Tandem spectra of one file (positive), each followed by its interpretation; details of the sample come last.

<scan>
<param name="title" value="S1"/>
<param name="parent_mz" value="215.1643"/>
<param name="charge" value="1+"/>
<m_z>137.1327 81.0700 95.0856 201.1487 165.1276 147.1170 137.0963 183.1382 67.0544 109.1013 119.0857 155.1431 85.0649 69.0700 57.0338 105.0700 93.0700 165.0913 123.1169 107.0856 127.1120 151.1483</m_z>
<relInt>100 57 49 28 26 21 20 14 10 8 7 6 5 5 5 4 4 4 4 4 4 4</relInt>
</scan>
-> Composition C12H23O3+; not identified further. (p = 1.00). It comes off at 19.0 min.
Peak assignments: m/z 57.0338 C3H5O+ (loss of C9H18O2) | m/z 67.0544 C5H7+ (loss of C7H16O3) | m/z 69.0700 C5H9+ (loss of C7H14O3) | m/z 81.0700 C6H9+ (loss of C6H14O3) | m/z 85.0649 C5H9O+ (loss of C7H14O2) | m/z 93.0700 C7H9+ (loss of C5H14O3) | m/z 95.0856 C7H11+ (loss of C5H12O3) | m/z 105.0700 C8H9+ (loss of C4H14O3) | m/z 109.1013 C8H13+ (loss of C4H10O3) | m/z 119.0857 C9H11+ (loss of C3H12O3) | m/z 137.0963 C9H13O+ (loss of C3H10O2) | m/z 137.1327 C10H17+ (loss of C2H6O3) | m/z 147.1170 C11H15+ (loss of CH8O3) | m/z 155.1431 C10H19O+ (loss of C2H4O2) | m/z 165.1276 C11H17O+ (loss of CH6O2) | m/z 183.1382 C11H19O2+ (loss of CH4O) | m/z 201.1487 C11H21O3+ (loss of CH2)

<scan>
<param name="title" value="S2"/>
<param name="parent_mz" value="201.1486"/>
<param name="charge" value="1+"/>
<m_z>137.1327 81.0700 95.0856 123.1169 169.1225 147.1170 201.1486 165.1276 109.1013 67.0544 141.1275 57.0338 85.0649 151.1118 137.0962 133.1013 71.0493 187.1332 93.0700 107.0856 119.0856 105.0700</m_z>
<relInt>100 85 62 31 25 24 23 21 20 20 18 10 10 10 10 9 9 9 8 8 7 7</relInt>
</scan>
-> Composition C11H21O3+; not identified further. (p = 1.00) Co-elutes with S1, which gives this ion as a fragment: possibly formed in the source. It comes off at 19.0 min.
Peak assignments: m/z 57.0338 C3H5O+ (loss of C8H16O2) | m/z 67.0544 C5H7+ (loss of C6H14O3) | m/z 71.0493 C4H7O+ (loss of C7H14O2) | m/z 81.0700 C6H9+ (loss of C5H12O3) | m/z 85.0649 C5H9O+ (loss of C6H12O2) | m/z 93.0700 C7H9+ (loss of C4H12O3) | m/z 95.0856 C7H11+ (loss of C4H10O3) | m/z 105.0700 C8H9+ (loss of C3H12O3) | m/z 107.0856 C8H11+ (loss of C3H10O3) | m/z 109.1013 C8H13+ (loss of C3H8O3) | m/z 119.0856 C9H11+ (loss of C2H10O3) | m/z 123.1169 C9H15+ (loss of C2H6O3) | m/z 133.1013 C10H13+ (loss of CH8O3) | m/z 137.0962 C9H13O+ (loss of C2H8O2) | m/z 137.1327 C10H17+ (loss of CH2O2 + H2O) | m/z 141.1275 C9H17O+ (loss of C2H4O2) | m/z 147.1170 C11H15+ (loss of 3 H2O) | m/z 151.1118 C10H15O+ (loss of CH6O2) | m/z 165.1276 C11H17O+ (loss of 2 H2O) | m/z 169.1225 C10H17O2+ (loss of CH4O) | m/z 187.1332 C10H19O3+ (loss of CH2) | m/z 201.1486 C11H21O3+ (precursor)

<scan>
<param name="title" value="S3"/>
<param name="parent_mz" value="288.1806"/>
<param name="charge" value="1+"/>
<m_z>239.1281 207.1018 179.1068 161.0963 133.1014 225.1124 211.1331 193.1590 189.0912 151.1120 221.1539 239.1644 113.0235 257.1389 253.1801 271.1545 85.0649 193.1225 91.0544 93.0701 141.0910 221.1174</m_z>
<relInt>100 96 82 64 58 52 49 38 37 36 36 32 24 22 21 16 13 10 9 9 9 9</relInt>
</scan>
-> Composition C14H26NO5+; not identified further. (p = 1.00). It comes off at 18.9 min.
Peak assignments: m/z 85.0649 C5H9O+ | m/z 91.0544 C7H7+ (loss of C7H19NO5) | m/z 93.0701 C7H9+ (loss of C7H17NO5) | m/z 113.0235 C5H5O3+ (loss of C9H21NO2) | m/z 133.1014 C10H13+ (loss of C4H13NO5) | m/z 141.0910 C8H13O2+ (loss of C6H13NO3) | m/z 151.1120 C10H15O+ (loss of C4H11NO4) | m/z 161.0963 C11H13O+ (loss of C3H13NO4) | m/z 179.1068 C11H15O2+ (loss of C3H11NO3) | m/z 189.0912 C12H13O2+ (loss of C2H13NO3) | m/z 193.1225 C12H17O2+ (loss of C2H9NO3) | m/z 193.1590 C13H21O+ (loss of CH5NO4) | m/z 207.1018 C12H15O3+ (loss of C2H11NO2) | m/z 211.1331 C12H19O3+ (loss of C2H7NO2) | m/z 221.1174 C13H17O3+ (loss of CH9NO2) | m/z 225.1124 C12H17O4+ (loss of C2H9NO) | m/z 239.1281 C13H19O4+ (loss of CH7NO) | m/z 257.1389 C13H21O5+ (loss of CH5N) | m/z 271.1545 C14H23O5+ (loss of NH3)

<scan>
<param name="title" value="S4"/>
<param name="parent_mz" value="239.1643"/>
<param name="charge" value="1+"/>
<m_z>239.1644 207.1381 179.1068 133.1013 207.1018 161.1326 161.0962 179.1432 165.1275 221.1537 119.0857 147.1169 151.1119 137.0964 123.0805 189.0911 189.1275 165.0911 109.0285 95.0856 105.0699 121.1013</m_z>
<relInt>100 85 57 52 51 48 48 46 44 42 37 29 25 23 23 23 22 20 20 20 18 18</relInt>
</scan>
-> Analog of Methyl jasmonate (CCC=CCC1C(=O)CCC1CC(=O)OC); mass difference +14.0157, +CH2. 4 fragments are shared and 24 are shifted. That gives C14H22O3 ([M+H]+). The scaffold is a hypothesis. May be an in-source fragment of S3. It comes off at 19.0 min.
Peak assignments: m/z 95.0856 C7H11+ (loss of C7H12O3) | m/z 105.0699 C8H9+ (loss of C6H14O3) | m/z 119.0857 C9H11+ (loss of C5H12O3) | m/z 121.1013 C9H13+ (loss of C5H10O3) | m/z 123.0805 C8H11O+ (loss of C6H12O2) | m/z 133.1013 C10H13+ (loss of C4H10O3) | m/z 137.0964 C9H13O+ (loss of C5H10O2) | m/z 147.1169 C11H15+ (loss of C3H8O3) | m/z 151.1119 C10H15O+ (loss of C4H8O2) | m/z 161.1326 C12H17+ (loss of C2H6O3) | m/z 165.0911 C10H13O2+ (loss of C4H10O) | m/z 165.1275 C11H17O+ (loss of C3H6O2) | m/z 179.1068 C11H15O2+ (loss of C3H8O) | m/z 179.1432 C12H19O+ (loss of C2H4O2) | m/z 189.1275 C13H17O+ (loss of CH6O2) | m/z 207.1381 C13H19O2+ (loss of CH4O) | m/z 221.1537 C14H21O2+ (loss of H2O) | m/z 239.1644 C14H23O3+ (precursor)

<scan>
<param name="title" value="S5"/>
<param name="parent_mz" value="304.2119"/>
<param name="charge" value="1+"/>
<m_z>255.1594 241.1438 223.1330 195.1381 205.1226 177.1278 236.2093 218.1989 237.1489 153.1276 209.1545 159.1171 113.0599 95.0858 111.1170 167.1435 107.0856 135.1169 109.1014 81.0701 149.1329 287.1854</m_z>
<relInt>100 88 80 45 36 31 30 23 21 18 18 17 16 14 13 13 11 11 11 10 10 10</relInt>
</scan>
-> Likely formula C15H26O5 ([M+NH4]+, ion C15H30NO5+). (p = 0.96). It comes off at 19.0 min.
Peak assignments: m/z 81.0701 C6H9+ | m/z 95.0858 C7H11+ | m/z 107.0856 C8H11+ (loss of C7H19NO5) | m/z 109.1014 C8H13+ (loss of C7H17NO5) | m/z 111.1170 C8H15+ (loss of C7H15NO5) | m/z 113.0599 C6H9O2+ (loss of C9H21NO3) | m/z 135.1169 C10H15+ (loss of C5H15NO5) | m/z 149.1329 C11H17+ (loss of C4H13NO5) | m/z 153.1276 C10H17O+ (loss of C5H13NO4) | m/z 159.1171 C12H15+ (loss of C3H15NO5) | m/z 167.1435 C11H19O+ (loss of C4H11NO4) | m/z 177.1278 C12H17O+ (loss of C3H13NO4) | m/z 195.1381 C12H19O2+ (loss of C3H11NO3) | m/z 205.1226 C13H17O2+ (loss of C2H13NO3) | m/z 209.1545 C13H21O2+ (loss of C2H9NO3) | m/z 223.1330 C13H19O3+ (loss of C2H11NO2) | m/z 237.1489 C14H21O3+ (loss of CH9NO2) | m/z 241.1438 C13H21O4+ (loss of C2H9NO) | m/z 255.1594 C14H23O4+ (loss of CH7NO) | m/z 287.1854 C15H27O5+ (loss of NH3)

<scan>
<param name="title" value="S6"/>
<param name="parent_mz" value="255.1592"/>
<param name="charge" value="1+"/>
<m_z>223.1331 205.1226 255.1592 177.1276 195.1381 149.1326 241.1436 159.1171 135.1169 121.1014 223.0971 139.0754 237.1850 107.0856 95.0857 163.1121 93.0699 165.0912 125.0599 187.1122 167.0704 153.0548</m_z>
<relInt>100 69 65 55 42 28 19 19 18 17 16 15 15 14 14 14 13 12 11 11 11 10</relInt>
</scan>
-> Composition C14H23O4+; not identified further. (p = 1.00) Co-elutes with S5, which gives this ion as a fragment: possibly formed in the source. It comes off at 19.0 min.
Peak assignments: m/z 93.0699 C7H9+ (loss of C7H14O4) | m/z 95.0857 C7H11+ (loss of C7H12O4) | m/z 107.0856 C8H11+ (loss of C6H12O4) | m/z 121.1014 C9H13+ (loss of C5H10O4) | m/z 125.0599 C7H9O2+ (loss of C7H14O2) | m/z 135.1169 C10H15+ (loss of C4H8O4) | m/z 139.0754 C8H11O2+ (loss of C6H12O2) | m/z 149.1326 C11H17+ (loss of C3H6O4) | m/z 153.0548 C8H9O3+ (loss of C6H14O) | m/z 159.1171 C12H15+ (loss of C2H8O4) | m/z 163.1121 C11H15O+ (loss of C3H8O3) | m/z 165.0912 C10H13O2+ (loss of C4H10O2) | m/z 167.0704 C9H11O3+ (loss of C5H12O) | m/z 177.1276 C12H17O+ (loss of C2H6O3) | m/z 187.1122 C13H15O+ (loss of CH8O3) | m/z 195.1381 C12H19O2+ (loss of C2H4O2) | m/z 205.1226 C13H17O2+ (loss of CH6O2) | m/z 223.1331 C13H19O3+ (loss of CH4O) | m/z 241.1436 C13H21O4+ (loss of CH2) | m/z 255.1592 C14H23O4+ (precursor)

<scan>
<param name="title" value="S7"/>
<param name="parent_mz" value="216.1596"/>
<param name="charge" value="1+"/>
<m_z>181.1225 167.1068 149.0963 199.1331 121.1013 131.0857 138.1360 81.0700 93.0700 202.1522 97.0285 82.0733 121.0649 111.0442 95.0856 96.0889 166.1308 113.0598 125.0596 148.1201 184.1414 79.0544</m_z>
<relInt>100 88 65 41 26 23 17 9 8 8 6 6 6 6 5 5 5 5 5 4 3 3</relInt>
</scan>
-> Likely formula C11H18O3 ([M+NH4]+, ion C11H22NO3+). (p = 0.98). It comes off at 19.1 min.
Peak assignments: m/z 81.0700 C6H9+ (loss of C5H13NO3) | m/z 93.0700 C7H9+ (loss of C4H13NO3) | m/z 95.0856 C7H11+ (loss of C4H11NO3) | m/z 97.0285 C5H5O2+ (loss of C6H17NO) | m/z 111.0442 C6H7O2+ (loss of C5H15NO) | m/z 113.0598 C6H9O2+ (loss of C5H13NO) | m/z 121.0649 C8H9O+ (loss of C3H13NO2) | m/z 121.1013 C9H13+ (loss of C2H9NO3) | m/z 131.0857 C10H11+ (loss of CH11NO3) | m/z 149.0963 C10H13O+ (loss of CH9NO2) | m/z 167.1068 C10H15O2+ (loss of CH7NO) | m/z 181.1225 C11H17O2+ (loss of H2O + NH3) | m/z 199.1331 C11H19O3+ (loss of NH3)

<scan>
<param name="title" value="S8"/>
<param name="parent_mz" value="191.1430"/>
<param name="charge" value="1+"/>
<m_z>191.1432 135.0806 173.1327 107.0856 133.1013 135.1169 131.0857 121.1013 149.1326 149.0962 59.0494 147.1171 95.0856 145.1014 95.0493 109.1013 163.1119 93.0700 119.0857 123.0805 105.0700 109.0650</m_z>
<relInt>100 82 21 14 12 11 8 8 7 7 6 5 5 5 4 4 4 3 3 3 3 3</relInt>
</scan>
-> Composition C13H19O+; not identified further. (p = 1.00). It comes off at 18.9 min.
Peak assignments: m/z 59.0494 C3H7O+ (loss of C10H12) | m/z 95.0493 C6H7O+ (loss of C7H12) | m/z 95.0856 C7H11+ (loss of C6H8O) | m/z 107.0856 C8H11+ (loss of C5H8O) | m/z 109.1013 C8H13+ (loss of C5H6O) | m/z 121.1013 C9H13+ (loss of C4H6O) | m/z 131.0857 C10H11+ (loss of C3H8O) | m/z 133.1013 C10H13+ (loss of C3H6O) | m/z 135.0806 C9H11O+ (loss of C4H8) | m/z 135.1169 C10H15+ (loss of C3H4O) | m/z 145.1014 C11H13+ (loss of C2H6O) | m/z 147.1171 C11H15+ (loss of C2H4O) | m/z 149.0962 C10H13O+ (loss of C3H6) | m/z 149.1326 C11H17+ (loss of C2H2O) | m/z 163.1119 C11H15O+ (loss of C2H4) | m/z 173.1327 C13H17+ (loss of H2O) | m/z 191.1432 C13H19O+ (precursor)

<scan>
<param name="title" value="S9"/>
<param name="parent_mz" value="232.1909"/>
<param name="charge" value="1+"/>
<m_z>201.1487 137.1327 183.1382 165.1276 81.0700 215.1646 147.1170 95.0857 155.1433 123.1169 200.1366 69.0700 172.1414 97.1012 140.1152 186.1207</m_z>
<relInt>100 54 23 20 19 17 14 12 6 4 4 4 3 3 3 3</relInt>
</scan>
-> Composition C12H26NO3+; not identified further. (p = 1.00). It comes off at 19.0 min.
Peak assignments: m/z 81.0700 C6H9+ (loss of C6H17NO3) | m/z 95.0857 C7H11+ (loss of C5H15NO3) | m/z 123.1169 C9H15+ (loss of C3H11NO3) | m/z 137.1327 C10H17+ (loss of C2H9NO3) | m/z 147.1170 C11H15+ (loss of CH11NO3) | m/z 155.1433 C10H19O+ (loss of C2H7NO2) | m/z 165.1276 C11H17O+ (loss of CH9NO2) | m/z 183.1382 C11H19O2+ (loss of CH7NO) | m/z 201.1487 C11H21O3+ (loss of CH5N) | m/z 215.1646 C12H23O3+ (loss of NH3)

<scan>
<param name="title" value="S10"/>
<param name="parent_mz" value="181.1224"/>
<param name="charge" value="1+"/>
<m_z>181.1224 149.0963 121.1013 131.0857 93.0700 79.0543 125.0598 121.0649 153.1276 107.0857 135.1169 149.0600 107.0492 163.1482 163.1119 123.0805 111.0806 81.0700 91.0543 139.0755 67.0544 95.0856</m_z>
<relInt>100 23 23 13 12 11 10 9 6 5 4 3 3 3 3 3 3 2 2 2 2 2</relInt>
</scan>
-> Composition C11H17O2+; not identified further. (p = 1.00) Co-elutes with S7, which gives this ion as a fragment: possibly formed in the source. It comes off at 19.1 min.
Peak assignments: m/z 67.0544 C5H7+ (loss of C6H10O2) | m/z 79.0543 C6H7+ (loss of C5H10O2) | m/z 81.0700 C6H9+ (loss of C5H8O2) | m/z 91.0543 C7H7+ (loss of C4H10O2) | m/z 93.0700 C7H9+ (loss of C4H8O2) | m/z 95.0856 C7H11+ (loss of C4H6O2) | m/z 107.0492 C7H7O+ (loss of C4H10O) | m/z 107.0857 C8H11+ (loss of C3H6O2) | m/z 111.0806 C7H11O+ (loss of C4H6O) | m/z 121.0649 C8H9O+ (loss of C3H8O) | m/z 121.1013 C9H13+ (loss of C2H4O2) | m/z 123.0805 C8H11O+ (loss of C3H6O) | m/z 125.0598 C7H9O2+ (loss of C4H8) | m/z 131.0857 C10H11+ (loss of CH6O2) | m/z 135.1169 C10H15+ (loss of CH2O2) | m/z 139.0755 C8H11O2+ (loss of C3H6) | m/z 149.0963 C10H13O+ (loss of CH4O) | m/z 153.1276 C10H17O+ (loss of CO) | m/z 163.1119 C11H15O+ (loss of H2O) | m/z 181.1224 C11H17O2+ (precursor)

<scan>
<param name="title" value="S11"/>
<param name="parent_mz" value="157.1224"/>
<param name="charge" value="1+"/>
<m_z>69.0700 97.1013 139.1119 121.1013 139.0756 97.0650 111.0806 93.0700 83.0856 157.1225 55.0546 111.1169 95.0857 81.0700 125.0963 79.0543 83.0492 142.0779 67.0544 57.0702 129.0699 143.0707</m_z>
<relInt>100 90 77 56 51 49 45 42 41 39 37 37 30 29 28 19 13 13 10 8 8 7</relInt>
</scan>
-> Likely formula C9H16O2 ([M+H]+, ion C9H17O2+). Class: Lactones. (p = 0.94). It comes off at 19.0 min.
Structure candidates for C9H16O2 [M+H]+, most likely first: Hept-trans-2-en-1-yl acetate, CCCCC=CCOC(C)=O, p=0.03 | hex-2-en-1-yl propanoate, CCCC=CCOC(=O)CC, p=0.03 | Delta-nonalactone, CCCCC1CCCC(=O)O1, p=0.03 | Allyl hexanoate, C=CCOC(=O)CCCCC, p=0.03 | other, p=0.88
Peak assignments: m/z 55.0546 C4H7+ (loss of C5H10O2) | m/z 57.0702 C4H9+ (loss of C5H8O2) | m/z 67.0544 C5H7+ (loss of C4H10O2) | m/z 69.0700 C5H9+ (loss of C4H8O2) | m/z 79.0543 C6H7+ (loss of C3H10O2) | m/z 81.0700 C6H9+ (loss of C3H8O2) | m/z 83.0492 C5H7O+ (loss of C4H10O) | m/z 83.0856 C6H11+ (loss of C3H6O2) | m/z 93.0700 C7H9+ (loss of C2H8O2) | m/z 95.0857 C7H11+ (loss of C2H6O2) | m/z 97.0650 C6H9O+ (loss of C3H8O) | m/z 97.1013 C7H13+ (loss of C2H4O2) | m/z 111.0806 C7H11O+ (loss of C2H6O) | m/z 111.1169 C8H15+ (loss of CH2O2) | m/z 121.1013 C9H13+ (loss of 2 H2O) | m/z 125.0963 C8H13O+ (loss of CH4O) | m/z 139.1119 C9H15O+ (loss of H2O) | m/z 157.1225 C9H17O2+ (precursor)

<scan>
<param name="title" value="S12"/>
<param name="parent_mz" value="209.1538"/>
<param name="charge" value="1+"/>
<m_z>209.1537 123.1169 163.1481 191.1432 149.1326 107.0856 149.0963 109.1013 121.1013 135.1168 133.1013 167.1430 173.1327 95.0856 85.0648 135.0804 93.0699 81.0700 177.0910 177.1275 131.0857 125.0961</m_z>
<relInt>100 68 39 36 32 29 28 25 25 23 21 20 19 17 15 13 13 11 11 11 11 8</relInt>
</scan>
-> Composition C13H21O2+; not identified further. Possibly formed in the source. (p = 1.00). It comes off at 19.0 min.
Peak assignments: m/z 81.0700 C6H9+ (loss of C7H12O2) | m/z 85.0648 C5H9O+ (loss of C8H12O) | m/z 93.0699 C7H9+ (loss of C6H12O2) | m/z 95.0856 C7H11+ (loss of C6H10O2) | m/z 107.0856 C8H11+ (loss of C5H10O2) | m/z 109.1013 C8H13+ (loss of C5H8O2) | m/z 121.1013 C9H13+ (loss of C4H8O2) | m/z 123.1169 C9H15+ (loss of C4H6O2) | m/z 125.0961 C8H13O+ (loss of C5H8O) | m/z 131.0857 C10H11+ (loss of C3H10O2) | m/z 133.1013 C10H13+ (loss of C3H8O2) | m/z 135.0804 C9H11O+ (loss of C4H10O) | m/z 135.1168 C10H15+ (loss of C3H6O2) | m/z 149.0963 C10H13O+ (loss of C3H8O) | m/z 149.1326 C11H17+ (loss of C2H4O2) | m/z 163.1481 C12H19+ (loss of CH2O2) | m/z 167.1430 C11H19O+ (loss of C2H2O) | m/z 173.1327 C13H17+ (loss of 2 H2O) | m/z 177.1275 C12H17O+ (loss of CH4O) | m/z 191.1432 C13H19O+ (loss of H2O) | m/z 209.1537 C13H21O2+ (precursor)

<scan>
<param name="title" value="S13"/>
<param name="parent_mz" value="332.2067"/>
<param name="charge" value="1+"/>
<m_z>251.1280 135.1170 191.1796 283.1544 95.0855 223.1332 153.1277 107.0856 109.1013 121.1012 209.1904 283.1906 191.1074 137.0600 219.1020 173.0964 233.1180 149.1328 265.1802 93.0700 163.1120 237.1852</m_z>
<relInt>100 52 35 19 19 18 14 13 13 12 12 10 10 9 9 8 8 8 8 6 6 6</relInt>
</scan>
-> Likely formula C16H26O6 ([M+NH4]+, ion C16H30NO6+). (p = 0.91). It comes off at 19.0 min.
Peak assignments: m/z 93.0700 C7H9+ | m/z 95.0855 C7H11+ | m/z 107.0856 C8H11+ | m/z 109.1013 C8H13+ | m/z 121.1012 C9H13+ | m/z 135.1170 C10H15+ (loss of C6H15NO6) | m/z 137.0600 C8H9O2+ (loss of C8H21NO4) | m/z 149.1328 C11H17+ (loss of C5H13NO6) | m/z 153.1277 C10H17O+ (loss of C6H13NO5) | m/z 163.1120 C11H15O+ (loss of C5H15NO5) | m/z 173.0964 C12H13O+ (loss of C4H17NO5) | m/z 191.1796 C14H23+ (loss of C2H7NO6) | m/z 209.1904 C14H25O+ (loss of C2H5NO5) | m/z 219.1020 C13H15O3+ (loss of C3H15NO3) | m/z 223.1332 C13H19O3+ (loss of C3H11NO3) | m/z 233.1180 C14H17O3+ (loss of C2H13NO3) | m/z 237.1852 C15H25O2+ (loss of CH5NO4) | m/z 251.1280 C14H19O4+ (loss of C2H11NO2) | m/z 283.1544 C15H23O5+ (loss of CH7NO)

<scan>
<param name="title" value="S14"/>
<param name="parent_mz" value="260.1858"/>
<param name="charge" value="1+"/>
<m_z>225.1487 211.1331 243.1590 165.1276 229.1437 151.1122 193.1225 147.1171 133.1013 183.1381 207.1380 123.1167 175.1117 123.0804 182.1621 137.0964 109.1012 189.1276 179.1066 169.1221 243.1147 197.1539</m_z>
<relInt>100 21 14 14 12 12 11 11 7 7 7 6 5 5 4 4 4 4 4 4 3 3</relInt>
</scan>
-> Composition C13H26NO4+; not identified further. (p = 1.00). It comes off at 19.1 min.
Peak assignments: m/z 109.1012 C8H13+ (loss of C5H13NO4) | m/z 123.0804 C8H11O+ (loss of C5H15NO3) | m/z 123.1167 C9H15+ (loss of C4H11NO4) | m/z 133.1013 C10H13+ (loss of C3H13NO4) | m/z 137.0964 C9H13O+ (loss of C4H13NO3) | m/z 147.1171 C11H15+ (loss of C2H11NO4) | m/z 151.1122 C10H15O+ (loss of C3H11NO3) | m/z 165.1276 C11H17O+ (loss of C2H9NO3) | m/z 175.1117 C12H15O+ (loss of CH11NO3) | m/z 183.1381 C11H19O2+ (loss of C2H7NO2) | m/z 193.1225 C12H17O2+ (loss of CH9NO2) | m/z 207.1380 C13H19O2+ (loss of 2 H2O + NH3) | m/z 211.1331 C12H19O3+ (loss of CH7NO) | m/z 225.1487 C13H21O3+ (loss of H2O + NH3) | m/z 229.1437 C12H21O4+ (loss of CH5N) | m/z 243.1590 C13H23O4+ (loss of NH3)

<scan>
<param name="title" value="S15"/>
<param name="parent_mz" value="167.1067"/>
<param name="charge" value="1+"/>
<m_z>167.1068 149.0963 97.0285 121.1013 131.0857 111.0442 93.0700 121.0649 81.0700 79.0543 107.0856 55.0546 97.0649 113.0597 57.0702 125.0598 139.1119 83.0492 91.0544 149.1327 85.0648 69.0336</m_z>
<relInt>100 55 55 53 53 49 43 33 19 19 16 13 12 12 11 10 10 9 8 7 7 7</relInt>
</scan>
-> Composition C10H15O2+; not identified further. (p = 0.99). It comes off at 19.1 min.
Peak assignments: m/z 55.0546 C4H7+ (loss of C6H8O2) | m/z 57.0702 C4H9+ (loss of C6H6O2) | m/z 69.0336 C4H5O+ (loss of C6H10O) | m/z 79.0543 C6H7+ (loss of C4H8O2) | m/z 81.0700 C6H9+ (loss of C4H6O2) | m/z 83.0492 C5H7O+ (loss of C5H8O) | m/z 85.0648 C5H9O+ (loss of C5H6O) | m/z 91.0544 C7H7+ (loss of C3H8O2) | m/z 93.0700 C7H9+ (loss of C3H6O2) | m/z 97.0285 C5H5O2+ (loss of C5H10) | m/z 97.0649 C6H9O+ (loss of C4H6O) | m/z 107.0856 C8H11+ (loss of C2H4O2) | m/z 111.0442 C6H7O2+ (loss of C4H8) | m/z 113.0597 C6H9O2+ (loss of C4H6) | m/z 121.0649 C8H9O+ (loss of C2H6O) | m/z 121.1013 C9H13+ (loss of CH2O2) | m/z 125.0598 C7H9O2+ (loss of C3H6) | m/z 131.0857 C10H11+ (loss of 2 H2O) | m/z 139.1119 C9H15O+ (loss of CO) | m/z 149.0963 C10H13O+ (loss of H2O) | m/z 167.1068 C10H15O2+ (precursor)

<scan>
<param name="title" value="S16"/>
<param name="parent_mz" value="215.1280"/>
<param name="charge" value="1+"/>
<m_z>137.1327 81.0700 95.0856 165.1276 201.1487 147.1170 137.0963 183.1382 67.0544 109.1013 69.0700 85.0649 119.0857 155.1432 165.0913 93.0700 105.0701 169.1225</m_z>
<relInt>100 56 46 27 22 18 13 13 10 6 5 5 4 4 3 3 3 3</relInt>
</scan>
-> Composition C11H19O4+; not identified further. (p = 0.97). It comes off at 19.0 min.
Peak assignments: m/z 67.0544 C5H7+ (loss of C6H12O4) | m/z 69.0700 C5H9+ (loss of C6H10O4) | m/z 81.0700 C6H9+ (loss of C5H10O4) | m/z 85.0649 C5H9O+ (loss of C6H10O3) | m/z 95.0856 C7H11+ (loss of C4H8O4) | m/z 109.1013 C8H13+ (loss of C3H6O4) | m/z 119.0857 C9H11+ (loss of C2H8O4) | m/z 137.0963 C9H13O+ (loss of C2H6O3) | m/z 137.1327 C10H17+ (loss of CH2O4)

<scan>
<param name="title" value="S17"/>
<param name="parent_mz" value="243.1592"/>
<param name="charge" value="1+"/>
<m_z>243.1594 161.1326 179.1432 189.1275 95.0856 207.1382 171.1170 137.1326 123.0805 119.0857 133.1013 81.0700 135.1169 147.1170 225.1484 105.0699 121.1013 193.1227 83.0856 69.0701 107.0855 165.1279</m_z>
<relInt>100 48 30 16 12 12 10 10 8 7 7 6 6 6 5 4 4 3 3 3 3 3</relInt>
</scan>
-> Composition C13H23O4+; not identified further. Class: Fatty Acyls. (p = 1.00). It comes off at 18.9 min.
Peak assignments: m/z 69.0701 C5H9+ (loss of C8H14O4) | m/z 81.0700 C6H9+ (loss of C7H14O4) | m/z 83.0856 C6H11+ (loss of C7H12O4) | m/z 95.0856 C7H11+ (loss of C6H12O4) | m/z 105.0699 C8H9+ (loss of C5H14O4) | m/z 107.0855 C8H11+ (loss of C5H12O4) | m/z 119.0857 C9H11+ (loss of C4H12O4) | m/z 121.1013 C9H13+ (loss of C4H10O4) | m/z 123.0805 C8H11O+ (loss of C5H12O3) | m/z 133.1013 C10H13+ (loss of C3H10O4) | m/z 135.1169 C10H15+ (loss of C3H8O4) | m/z 137.1326 C10H17+ (loss of C3H6O4) | m/z 147.1170 C11H15+ (loss of C2H8O4) | m/z 161.1326 C12H17+ (loss of CH6O4) | m/z 165.1279 C11H17O+ (loss of C2H6O3) | m/z 171.1170 C13H15+ (loss of H8O4) | m/z 179.1432 C12H19O+ (loss of CH2O2 + H2O) | m/z 189.1275 C13H17O+ (loss of 3 H2O) | m/z 193.1227 C12H17O2+ (loss of CH6O2) | m/z 207.1382 C13H19O2+ (loss of 2 H2O) | m/z 225.1484 C13H21O3+ (loss of H2O) | m/z 243.1594 C13H23O4+ (precursor)

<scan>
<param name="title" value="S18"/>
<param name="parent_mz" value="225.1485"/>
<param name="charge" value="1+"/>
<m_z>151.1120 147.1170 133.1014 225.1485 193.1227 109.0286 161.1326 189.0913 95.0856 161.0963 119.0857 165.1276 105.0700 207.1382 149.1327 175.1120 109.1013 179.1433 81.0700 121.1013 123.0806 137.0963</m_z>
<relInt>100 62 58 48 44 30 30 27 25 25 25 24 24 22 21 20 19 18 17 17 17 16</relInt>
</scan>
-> Composition C13H21O3+; not identified further. (p = 1.00). It comes off at 18.9 min.
Peak assignments: m/z 81.0700 C6H9+ (loss of C7H12O3) | m/z 95.0856 C7H11+ (loss of C6H10O3) | m/z 105.0700 C8H9+ (loss of C5H12O3) | m/z 109.0286 C6H5O2+ (loss of C7H16O) | m/z 109.1013 C8H13+ (loss of C5H8O3) | m/z 119.0857 C9H11+ (loss of C4H10O3) | m/z 121.1013 C9H13+ (loss of C4H8O3) | m/z 123.0806 C8H11O+ (loss of C5H10O2) | m/z 133.1014 C10H13+ (loss of C3H8O3) | m/z 137.0963 C9H13O+ (loss of C4H8O2) | m/z 147.1170 C11H15+ (loss of C2H6O3) | m/z 149.1327 C11H17+ (loss of C2H4O3) | m/z 151.1120 C10H15O+ (loss of C3H6O2) | m/z 161.0963 C11H13O+ (loss of C2H8O2) | m/z 161.1326 C12H17+ (loss of CH2O2 + H2O) | m/z 165.1276 C11H17O+ (loss of C2H4O2) | m/z 175.1120 C12H15O+ (loss of CH6O2) | m/z 179.1433 C12H19O+ (loss of CH2O2) | m/z 193.1227 C12H17O2+ (loss of CH4O) | m/z 207.1382 C13H19O2+ (loss of H2O) | m/z 225.1485 C13H21O3+ (precursor)

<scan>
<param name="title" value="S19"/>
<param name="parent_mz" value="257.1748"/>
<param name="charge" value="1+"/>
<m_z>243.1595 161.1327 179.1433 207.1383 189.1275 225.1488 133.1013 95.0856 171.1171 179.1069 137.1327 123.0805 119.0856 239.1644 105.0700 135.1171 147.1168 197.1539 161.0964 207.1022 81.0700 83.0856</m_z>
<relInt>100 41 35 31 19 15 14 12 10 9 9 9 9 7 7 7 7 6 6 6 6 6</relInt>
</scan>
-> Composition C14H25O4+; not identified further. (p = 1.00). It comes off at 19.0 min.
Peak assignments: m/z 81.0700 C6H9+ (loss of C8H16O4) | m/z 83.0856 C6H11+ (loss of C8H14O4) | m/z 95.0856 C7H11+ (loss of C7H14O4) | m/z 105.0700 C8H9+ (loss of C6H16O4) | m/z 119.0856 C9H11+ (loss of C5H14O4) | m/z 123.0805 C8H11O+ (loss of C6H14O3) | m/z 133.1013 C10H13+ (loss of C4H12O4) | m/z 135.1171 C10H15+ (loss of C4H10O4) | m/z 137.1327 C10H17+ (loss of C4H8O4) | m/z 147.1168 C11H15+ (loss of C3H10O4) | m/z 161.0964 C11H13O+ (loss of C3H12O3) | m/z 161.1327 C12H17+ (loss of C2H8O4) | m/z 171.1171 C13H15+ (loss of CH10O4) | m/z 179.1069 C11H15O2+ (loss of C3H10O2) | m/z 179.1433 C12H19O+ (loss of C2H6O3) | m/z 189.1275 C13H17O+ (loss of CH8O3) | m/z 197.1539 C12H21O2+ (loss of C2H4O2) | m/z 207.1383 C13H19O2+ (loss of CH6O2) | m/z 225.1488 C13H21O3+ (loss of CH4O) | m/z 239.1644 C14H23O3+ (loss of H2O) | m/z 243.1595 C13H23O4+ (loss of CH2)

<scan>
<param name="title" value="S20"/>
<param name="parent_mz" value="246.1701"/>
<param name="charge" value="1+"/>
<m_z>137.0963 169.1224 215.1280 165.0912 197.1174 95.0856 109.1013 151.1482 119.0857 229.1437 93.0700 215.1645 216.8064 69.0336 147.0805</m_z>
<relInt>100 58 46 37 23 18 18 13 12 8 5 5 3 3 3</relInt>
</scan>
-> Composition C12H24NO4+; not identified further. (p = 1.00). It comes off at 19.0 min.
Peak assignments: m/z 93.0700 C7H9+ (loss of C5H15NO4) | m/z 95.0856 C7H11+ (loss of C5H13NO4) | m/z 109.1013 C8H13+ (loss of C4H11NO4) | m/z 119.0857 C9H11+ (loss of C3H13NO4) | m/z 137.0963 C9H13O+ (loss of C3H11NO3) | m/z 151.1482 C11H19+ (loss of CH5NO4) | m/z 165.0912 C10H13O2+ (loss of C2H11NO2) | m/z 169.1224 C10H17O2+ (loss of C2H7NO2) | m/z 197.1174 C11H17O3+ (loss of CH7NO) | m/z 215.1280 C11H19O4+ (loss of CH5N) | m/z 229.1437 C12H21O4+ (loss of NH3)

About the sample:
Source given for the study: environmental samples
Preparation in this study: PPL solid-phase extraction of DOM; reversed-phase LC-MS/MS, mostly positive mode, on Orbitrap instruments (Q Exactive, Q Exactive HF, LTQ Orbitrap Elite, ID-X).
Material: algae extract 45% in marine DOM
Extract: PPL solid-phase extraction
Method: laboratory 24
Data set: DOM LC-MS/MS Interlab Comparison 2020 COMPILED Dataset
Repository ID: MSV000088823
